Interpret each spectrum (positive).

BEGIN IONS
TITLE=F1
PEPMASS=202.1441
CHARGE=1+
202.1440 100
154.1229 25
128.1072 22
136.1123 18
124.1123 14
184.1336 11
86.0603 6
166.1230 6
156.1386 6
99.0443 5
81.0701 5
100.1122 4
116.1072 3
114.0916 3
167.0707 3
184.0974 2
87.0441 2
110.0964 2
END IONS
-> Ion formula C10H20NO3+; adduct and structure open. Estimated probability 0.98. Elutes at 37 s.
Peaks: 202.1440 precursor; 184.1336 C10H18NO2+; 166.1230 C10H16NO+; 156.1386 C9H18NO+; 154.1229 C9H16NO+; 136.1123 C9H14N+; 128.1072 C7H14NO+; 124.1123 C8H14N+; 116.1072 C6H14NO+; 114.0916 C6H12NO+; 110.0964 C7H12N+; 100.1122 C6H14N+; 99.0443 C5H7O2+; 87.0441 C4H7O2+; 86.0603 C4H8NO+; 81.0701 C6H9+

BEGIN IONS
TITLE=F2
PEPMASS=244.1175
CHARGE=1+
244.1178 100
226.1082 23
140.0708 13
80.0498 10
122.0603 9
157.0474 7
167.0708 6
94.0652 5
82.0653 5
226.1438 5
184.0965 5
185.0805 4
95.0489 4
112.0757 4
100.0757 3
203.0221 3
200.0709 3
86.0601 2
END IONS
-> Ion formula C11H18NO5+; adduct and structure open. Estimated probability 0.98. Elutes at 45 s.
Peaks: 244.1178 precursor; 226.1082 C11H16NO4+; 185.0805 C9H13O4+; 184.0965 C9H14NO3+; 167.0708 C9H11O3+; 140.0708 C7H10NO2+; 122.0603 C7H8NO+; 112.0757 C6H10NO+; 100.0757 C5H10NO+; 95.0489 C6H7O+; 94.0652 C6H8N+; 86.0601 C4H8NO+; 82.0653 C5H8N+; 80.0498 C5H6N+

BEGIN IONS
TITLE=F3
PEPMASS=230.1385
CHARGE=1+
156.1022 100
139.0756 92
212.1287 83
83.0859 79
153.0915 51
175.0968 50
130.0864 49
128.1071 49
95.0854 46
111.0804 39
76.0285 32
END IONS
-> Ion formula C11H20NO4+; adduct and structure open. Estimated probability 0.99. Elutes at 113 s.
Peaks: 212.1287 C11H18NO3+; 175.0968 C8H15O4+; 156.1022 C8H14NO2+; 153.0915 C9H13O2+; 139.0756 C8H11O2+; 130.0864 C6H12NO2+; 128.1071 C7H14NO+; 111.0804 C7H11O+; 95.0854 C7H11+; 83.0859 C6H11+

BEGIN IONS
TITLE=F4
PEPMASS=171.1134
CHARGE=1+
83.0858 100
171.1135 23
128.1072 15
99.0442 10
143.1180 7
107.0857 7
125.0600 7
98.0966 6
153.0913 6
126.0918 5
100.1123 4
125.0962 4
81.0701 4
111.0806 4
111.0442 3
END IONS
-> C8H15N2O2+; most likely C8H14N2O2 as [M+H]+. No structure assigned. Estimated probability 0.90. Elutes at 124 s.
Peaks: 171.1135 precursor; 143.1180 C7H15N2O+; 128.1072 C7H14NO+; 126.0918 C7H12NO+; 125.0600 C7H9O2+; 100.1123 C6H14N+; 99.0442 C5H7O2+; 98.0966 C6H12N+; 83.0858 C6H11+
Chance of each structure for C8H14N2O2 [M+H]+: 11% 1,4-diazecane-2,3-dione, O=C1NCCCCCCNC1=O; 89% none of these

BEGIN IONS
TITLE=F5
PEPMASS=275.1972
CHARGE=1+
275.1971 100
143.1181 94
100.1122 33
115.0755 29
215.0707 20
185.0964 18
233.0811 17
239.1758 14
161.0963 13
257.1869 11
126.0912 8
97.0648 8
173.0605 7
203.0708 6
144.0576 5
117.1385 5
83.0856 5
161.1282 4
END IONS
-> C13H27N2O4+; most likely C13H26N2O4 as [M+H]+. No structure assigned. Estimated probability 0.97. Elutes at 152 s.
Peaks: 275.1971 precursor; 257.1869 C13H25N2O3+; 239.1758 C13H23N2O2+; 161.1282 C7H17N2O2+; 161.0963 C11H13O+; 143.1181 C7H15N2O+; 126.0912 C7H12NO+; 117.1385 C6H17N2+; 115.0755 C6H11O2+; 100.1122 C6H14N+; 97.0648 C6H9O+; 83.0856 C6H11+

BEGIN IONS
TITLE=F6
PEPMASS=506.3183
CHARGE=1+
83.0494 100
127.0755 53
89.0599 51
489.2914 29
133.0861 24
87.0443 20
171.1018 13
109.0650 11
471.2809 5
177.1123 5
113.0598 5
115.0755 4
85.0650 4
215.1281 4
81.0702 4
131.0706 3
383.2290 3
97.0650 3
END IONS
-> C21H48NO12+; most likely C21H44O12 as [M+NH4]+. No structure assigned. Estimated probability 0.99. Elutes at 157 s.
Peaks: 489.2914 C21H45O12+; 471.2809 C21H43O11+; 177.1123 C8H17O4+; 171.1018 C9H15O3+; 133.0861 C6H13O3+; 127.0755 C7H11O2+; 115.0755 C6H11O2+; 113.0598 C6H9O2+; 109.0650 C7H9O+; 89.0599 C4H9O2+; 87.0443 C4H7O2+; 83.0494 C5H7O+
Chance of each structure for C21H44O12 [M+NH4]+: 11% OCCOCCOCC(COCCOCCO)(COCCOCCO)COCCOCCO; 5% OCCOCCOCCOCCOCC(O)CC(O)COCCOCCOCCOCCO (in silico); 84% none of these

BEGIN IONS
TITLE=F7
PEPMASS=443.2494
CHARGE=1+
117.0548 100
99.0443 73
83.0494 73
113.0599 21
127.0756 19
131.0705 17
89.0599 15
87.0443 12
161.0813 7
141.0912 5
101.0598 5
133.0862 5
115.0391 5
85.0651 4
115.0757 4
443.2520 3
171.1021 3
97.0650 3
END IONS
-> Ion formula probably C19H39O11+. Estimated probability 0.59. Elutes at 161 s.
Peaks: 443.2520 precursor; 161.0813 C7H13O4+; 141.0912 C8H13O2+; 133.0862 C6H13O3+; 131.0705 C6H11O3+; 127.0756 C7H11O2+; 117.0548 C5H9O3+; 115.0391 C5H7O3+; 113.0599 C6H9O2+; 101.0598 C5H9O2+; 99.0443 C5H7O2+; 89.0599 C4H9O2+; 87.0443 C4H7O2+; 85.0651 C5H9O+; 83.0494 C5H7O+
Chance of each structure for C19H38O11 [M+H]+: 11% O=C(O)CCOCCOCCOCCOCCOCCOCCOCCOCCO; 89% none of these

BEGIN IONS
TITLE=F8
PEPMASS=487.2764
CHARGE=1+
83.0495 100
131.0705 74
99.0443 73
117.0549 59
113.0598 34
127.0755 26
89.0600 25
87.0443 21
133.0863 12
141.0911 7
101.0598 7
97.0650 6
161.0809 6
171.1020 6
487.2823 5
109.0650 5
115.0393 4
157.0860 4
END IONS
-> Formula C21H42O12 ([M+H]+), rings plus double bonds: 1. No structure assigned. Elutes at 169 s.
Peaks: 171.1020 C9H15O3+; 161.0809 C7H13O4+; 141.0911 C8H13O2+; 133.0863 C6H13O3+; 131.0705 C6H11O3+; 127.0755 C7H11O2+; 117.0549 C5H9O3+; 113.0598 C6H9O2+; 109.0650 C7H9O+; 101.0598 C5H9O2+; 99.0443 C5H7O2+; 97.0650 C6H9O+; 89.0600 C4H9O2+; 87.0443 C4H7O2+; 83.0495 C5H7O+

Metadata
Study organism: Homo sapiens
MS platform: Q Exactive
Study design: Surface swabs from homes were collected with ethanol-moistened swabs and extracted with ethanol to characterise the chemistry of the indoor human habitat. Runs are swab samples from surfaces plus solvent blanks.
Setting: house
Material: surface swab
Extract: ethanol
Data set: Homechem LCMS data
Repository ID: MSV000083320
